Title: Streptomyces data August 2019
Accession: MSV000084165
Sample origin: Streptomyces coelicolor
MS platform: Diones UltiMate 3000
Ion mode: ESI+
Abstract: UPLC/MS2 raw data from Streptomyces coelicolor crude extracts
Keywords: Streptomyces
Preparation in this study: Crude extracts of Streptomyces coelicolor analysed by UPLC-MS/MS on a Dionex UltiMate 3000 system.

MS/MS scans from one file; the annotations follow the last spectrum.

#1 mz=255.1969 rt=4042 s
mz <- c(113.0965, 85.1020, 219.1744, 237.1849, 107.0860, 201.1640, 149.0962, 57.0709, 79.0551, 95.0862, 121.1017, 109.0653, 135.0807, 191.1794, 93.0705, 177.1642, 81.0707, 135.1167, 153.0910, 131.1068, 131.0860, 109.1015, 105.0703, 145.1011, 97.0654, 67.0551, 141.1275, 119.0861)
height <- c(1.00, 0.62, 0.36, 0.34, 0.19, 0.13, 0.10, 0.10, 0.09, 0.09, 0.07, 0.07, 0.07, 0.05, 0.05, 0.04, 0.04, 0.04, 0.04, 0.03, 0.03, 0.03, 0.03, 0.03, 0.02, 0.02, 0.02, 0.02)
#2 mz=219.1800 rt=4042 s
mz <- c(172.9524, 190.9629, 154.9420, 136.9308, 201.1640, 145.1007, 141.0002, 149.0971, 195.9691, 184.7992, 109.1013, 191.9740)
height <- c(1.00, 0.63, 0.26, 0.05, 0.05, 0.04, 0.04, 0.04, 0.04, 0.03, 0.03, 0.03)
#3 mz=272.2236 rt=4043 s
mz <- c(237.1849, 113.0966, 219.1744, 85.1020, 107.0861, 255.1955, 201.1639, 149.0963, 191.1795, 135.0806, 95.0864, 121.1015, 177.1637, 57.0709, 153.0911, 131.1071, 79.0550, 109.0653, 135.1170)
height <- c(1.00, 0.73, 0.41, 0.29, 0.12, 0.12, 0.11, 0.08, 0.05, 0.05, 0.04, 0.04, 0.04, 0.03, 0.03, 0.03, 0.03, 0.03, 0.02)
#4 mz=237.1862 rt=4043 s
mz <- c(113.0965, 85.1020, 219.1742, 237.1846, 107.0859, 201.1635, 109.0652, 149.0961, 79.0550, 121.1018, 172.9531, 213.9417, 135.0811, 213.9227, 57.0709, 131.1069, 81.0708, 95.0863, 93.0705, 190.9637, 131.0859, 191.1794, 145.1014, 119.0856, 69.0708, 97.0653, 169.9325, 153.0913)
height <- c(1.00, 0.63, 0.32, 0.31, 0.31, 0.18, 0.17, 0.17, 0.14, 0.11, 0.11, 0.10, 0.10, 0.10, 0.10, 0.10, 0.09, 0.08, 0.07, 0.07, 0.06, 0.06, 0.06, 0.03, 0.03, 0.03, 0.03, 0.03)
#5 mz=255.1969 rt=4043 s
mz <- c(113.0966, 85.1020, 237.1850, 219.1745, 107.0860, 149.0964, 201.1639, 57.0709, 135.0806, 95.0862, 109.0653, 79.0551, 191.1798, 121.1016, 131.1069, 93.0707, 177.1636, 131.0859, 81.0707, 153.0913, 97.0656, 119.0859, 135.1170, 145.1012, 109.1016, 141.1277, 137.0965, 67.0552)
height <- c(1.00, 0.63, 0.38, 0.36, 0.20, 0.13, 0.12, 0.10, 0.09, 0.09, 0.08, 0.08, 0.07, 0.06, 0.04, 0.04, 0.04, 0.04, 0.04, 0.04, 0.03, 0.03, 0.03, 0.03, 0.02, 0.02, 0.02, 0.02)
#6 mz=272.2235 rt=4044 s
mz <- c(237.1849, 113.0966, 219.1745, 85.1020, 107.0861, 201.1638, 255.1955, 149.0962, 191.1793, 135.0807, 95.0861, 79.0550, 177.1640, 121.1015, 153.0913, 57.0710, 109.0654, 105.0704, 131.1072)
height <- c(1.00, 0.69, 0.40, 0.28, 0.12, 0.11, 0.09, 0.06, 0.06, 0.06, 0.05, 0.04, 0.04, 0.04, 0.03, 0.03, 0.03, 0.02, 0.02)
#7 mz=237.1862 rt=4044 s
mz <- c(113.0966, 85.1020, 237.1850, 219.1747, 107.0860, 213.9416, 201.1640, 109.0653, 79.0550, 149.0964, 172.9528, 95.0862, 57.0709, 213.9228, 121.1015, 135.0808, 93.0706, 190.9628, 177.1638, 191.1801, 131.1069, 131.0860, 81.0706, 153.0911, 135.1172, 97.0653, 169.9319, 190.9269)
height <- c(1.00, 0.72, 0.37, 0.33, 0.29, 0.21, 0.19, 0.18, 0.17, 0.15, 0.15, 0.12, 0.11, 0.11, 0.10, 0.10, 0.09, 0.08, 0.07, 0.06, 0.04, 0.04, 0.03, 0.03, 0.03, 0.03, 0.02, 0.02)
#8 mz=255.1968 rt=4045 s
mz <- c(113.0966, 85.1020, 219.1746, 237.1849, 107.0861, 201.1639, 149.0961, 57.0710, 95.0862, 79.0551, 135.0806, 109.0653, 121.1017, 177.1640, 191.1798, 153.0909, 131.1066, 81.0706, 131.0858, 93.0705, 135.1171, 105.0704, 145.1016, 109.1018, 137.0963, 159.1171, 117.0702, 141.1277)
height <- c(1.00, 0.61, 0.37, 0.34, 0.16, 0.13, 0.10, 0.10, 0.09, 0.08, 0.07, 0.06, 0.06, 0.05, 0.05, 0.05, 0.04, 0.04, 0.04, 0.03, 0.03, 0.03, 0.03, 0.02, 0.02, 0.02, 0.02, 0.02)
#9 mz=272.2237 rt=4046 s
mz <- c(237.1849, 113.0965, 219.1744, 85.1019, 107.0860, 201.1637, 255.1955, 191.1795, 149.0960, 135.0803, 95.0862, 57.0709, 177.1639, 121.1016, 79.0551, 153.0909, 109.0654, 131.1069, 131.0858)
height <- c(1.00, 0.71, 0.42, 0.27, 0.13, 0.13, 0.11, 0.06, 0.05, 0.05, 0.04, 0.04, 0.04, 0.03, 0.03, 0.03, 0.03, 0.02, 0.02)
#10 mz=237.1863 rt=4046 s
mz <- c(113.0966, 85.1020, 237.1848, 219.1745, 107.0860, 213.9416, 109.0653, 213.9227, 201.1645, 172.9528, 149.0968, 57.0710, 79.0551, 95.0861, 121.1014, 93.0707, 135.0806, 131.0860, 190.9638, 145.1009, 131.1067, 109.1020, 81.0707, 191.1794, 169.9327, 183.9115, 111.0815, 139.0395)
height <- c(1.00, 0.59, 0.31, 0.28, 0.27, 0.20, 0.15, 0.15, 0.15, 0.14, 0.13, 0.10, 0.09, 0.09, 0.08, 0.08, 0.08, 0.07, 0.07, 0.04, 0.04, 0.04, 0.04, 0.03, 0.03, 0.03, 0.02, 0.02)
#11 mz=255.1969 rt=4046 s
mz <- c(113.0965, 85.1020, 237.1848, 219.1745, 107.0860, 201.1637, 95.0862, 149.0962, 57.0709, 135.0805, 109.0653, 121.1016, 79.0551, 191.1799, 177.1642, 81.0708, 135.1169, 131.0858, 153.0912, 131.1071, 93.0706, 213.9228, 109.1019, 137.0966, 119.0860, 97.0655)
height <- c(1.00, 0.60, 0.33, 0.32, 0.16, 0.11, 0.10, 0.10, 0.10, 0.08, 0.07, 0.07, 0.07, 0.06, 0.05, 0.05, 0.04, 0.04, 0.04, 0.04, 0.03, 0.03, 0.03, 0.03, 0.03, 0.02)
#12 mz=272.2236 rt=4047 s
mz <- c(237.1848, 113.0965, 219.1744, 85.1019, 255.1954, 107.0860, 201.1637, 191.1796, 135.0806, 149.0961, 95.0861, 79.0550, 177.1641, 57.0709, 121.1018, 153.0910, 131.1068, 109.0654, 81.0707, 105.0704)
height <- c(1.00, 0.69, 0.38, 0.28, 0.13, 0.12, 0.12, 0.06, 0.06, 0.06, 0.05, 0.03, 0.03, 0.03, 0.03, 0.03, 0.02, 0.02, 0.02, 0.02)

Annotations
1 (255.1969): Ion formula C15H27O3+; adduct and structure open.
Peak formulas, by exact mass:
57.0709 = C4H9+
79.0551 = C6H7+
81.0707 = C6H9+
85.1020 = C6H13+
93.0705 = C7H9+
95.0862 = C7H11+
107.0860 = C8H11+
109.0653 = C7H9O+
113.0965 = C7H13O+
121.1017 = C9H13+
135.0807 = C9H11O+
177.1642 = C13H21+ (loss of C2H6O3)
191.1794 = C14H23+ (loss of CH2O2 + H2O)
201.1640 = C15H21+ (loss of 3 H2O)
219.1744 = C15H23O+ (loss of 2 H2O)
237.1849 = C15H25O2+ (loss of H2O)
2 (219.1800): Unknown.
3 (272.2236): Ion formula C15H30NO3+; adduct and structure open.
Peak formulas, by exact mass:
85.1020 = C6H13+
95.0864 = C7H11+
107.0861 = C8H11+
113.0966 = C7H13O+
135.0806 = C9H11O+
149.0963 = C10H13O+
191.1795 = C14H23+ (loss of CH7NO3)
201.1639 = C15H21+ (loss of H9NO3)
219.1744 = C15H23O+ (loss of 2 H2O + NH3)
237.1849 = C15H25O2+ (loss of H2O + NH3)
255.1955 = C15H27O3+ (loss of NH3)
4 (237.1862): Ion formula C15H25O2+; adduct and structure open.
Peak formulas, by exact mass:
57.0709 = C4H9+
79.0550 = C6H7+
81.0708 = C6H9+
85.1020 = C6H13+
93.0705 = C7H9+
95.0863 = C7H11+
107.0859 = C8H11+
109.0652 = C7H9O+
113.0965 = C7H13O+
121.1018 = C9H13+
131.1069 = C7H15O2+
135.0811 = C9H11O+
149.0961 = C10H13O+ (loss of C5H12O)
191.1794 = C14H23+ (loss of CH2O2)
201.1635 = C15H21+ (loss of 2 H2O)
219.1742 = C15H23O+ (loss of H2O)
237.1846 = C15H25O2+ precursor
5 (255.1969): Ion formula C15H27O3+; adduct and structure open.
Peak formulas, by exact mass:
57.0709 = C4H9+
79.0551 = C6H7+
85.1020 = C6H13+
93.0707 = C7H9+
95.0862 = C7H11+
107.0860 = C8H11+
109.0653 = C7H9O+
113.0966 = C7H13O+
121.1016 = C9H13+
131.0859 = C10H11+
131.1069 = C7H15O2+
135.0806 = C9H11O+
177.1636 = C13H21+ (loss of C2H6O3)
191.1798 = C14H23+ (loss of CH2O2 + H2O)
201.1639 = C15H21+ (loss of 3 H2O)
219.1745 = C15H23O+ (loss of 2 H2O)
237.1850 = C15H25O2+ (loss of H2O)
6 (272.2235): Ion formula C15H30NO3+; adduct and structure open.
Peak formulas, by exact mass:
85.1020 = C6H13+
95.0861 = C7H11+
107.0861 = C8H11+
113.0966 = C7H13O+
135.0807 = C9H11O+
149.0962 = C10H13O+
191.1793 = C14H23+ (loss of CH7NO3)
201.1638 = C15H21+ (loss of H9NO3)
219.1745 = C15H23O+ (loss of 2 H2O + NH3)
237.1849 = C15H25O2+ (loss of H2O + NH3)
255.1955 = C15H27O3+ (loss of NH3)
7 (237.1862): Ion formula C15H25O2+; adduct and structure open.
Peak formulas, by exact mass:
57.0709 = C4H9+
79.0550 = C6H7+
85.1020 = C6H13+
93.0706 = C7H9+
95.0862 = C7H11+
107.0860 = C8H11+
109.0653 = C7H9O+
113.0966 = C7H13O+
121.1015 = C9H13+
135.0808 = C9H11O+
149.0964 = C10H13O+ (loss of C5H12O)
177.1638 = C13H21+ (loss of C2H4O2)
191.1801 = C14H23+ (loss of CH2O2)
201.1640 = C15H21+ (loss of 2 H2O)
219.1747 = C15H23O+ (loss of H2O)
237.1850 = C15H25O2+ precursor
8 (255.1968): Ion formula C15H27O3+; adduct and structure open.
Peak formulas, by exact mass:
57.0710 = C4H9+
79.0551 = C6H7+
81.0706 = C6H9+
85.1020 = C6H13+
95.0862 = C7H11+
107.0861 = C8H11+
109.0653 = C7H9O+
113.0966 = C7H13O+
121.1017 = C9H13+
131.1066 = C7H15O2+
135.0806 = C9H11O+
153.0909 = C9H13O2+
177.1640 = C13H21+ (loss of C2H6O3)
191.1798 = C14H23+ (loss of CH2O2 + H2O)
201.1639 = C15H21+ (loss of 3 H2O)
219.1746 = C15H23O+ (loss of 2 H2O)
237.1849 = C15H25O2+ (loss of H2O)
9 (272.2237): Ion formula C15H30NO3+; adduct and structure open.
Peak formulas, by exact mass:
57.0709 = C4H9+
85.1019 = C6H13+
95.0862 = C7H11+
107.0860 = C8H11+
113.0965 = C7H13O+
135.0803 = C9H11O+
149.0960 = C10H13O+
191.1795 = C14H23+ (loss of CH7NO3)
201.1637 = C15H21+ (loss of H9NO3)
219.1744 = C15H23O+ (loss of 2 H2O + NH3)
237.1849 = C15H25O2+ (loss of H2O + NH3)
255.1955 = C15H27O3+ (loss of NH3)
10 (237.1863): Ion formula C15H25O2+; adduct and structure open.
Peak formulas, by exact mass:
57.0710 = C4H9+
79.0551 = C6H7+
85.1020 = C6H13+
93.0707 = C7H9+
95.0861 = C7H11+
107.0860 = C8H11+
109.0653 = C7H9O+
113.0966 = C7H13O+
121.1014 = C9H13+
131.1067 = C7H15O2+
135.0806 = C9H11O+
149.0968 = C10H13O+ (loss of C5H12O)
201.1645 = C15H21+ (loss of 2 H2O)
219.1745 = C15H23O+ (loss of H2O)
237.1848 = C15H25O2+ precursor
11 (255.1969): Ion formula C15H27O3+; adduct and structure open.
Peak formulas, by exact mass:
57.0709 = C4H9+
79.0551 = C6H7+
81.0708 = C6H9+
85.1020 = C6H13+
95.0862 = C7H11+
107.0860 = C8H11+
109.0653 = C7H9O+
113.0965 = C7H13O+
121.1016 = C9H13+
135.0805 = C9H11O+
135.1169 = C10H15+
177.1642 = C13H21+ (loss of C2H6O3)
191.1799 = C14H23+ (loss of CH2O2 + H2O)
201.1637 = C15H21+ (loss of 3 H2O)
219.1745 = C15H23O+ (loss of 2 H2O)
237.1848 = C15H25O2+ (loss of H2O)
12 (272.2236): Ion formula C15H30NO3+; adduct and structure open.
Peak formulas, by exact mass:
85.1019 = C6H13+
95.0861 = C7H11+
107.0860 = C8H11+
113.0965 = C7H13O+
135.0806 = C9H11O+
149.0961 = C10H13O+
191.1796 = C14H23+ (loss of CH7NO3)
201.1637 = C15H21+ (loss of H9NO3)
219.1744 = C15H23O+ (loss of 2 H2O + NH3)
237.1848 = C15H25O2+ (loss of H2O + NH3)
255.1954 = C15H27O3+ (loss of NH3)
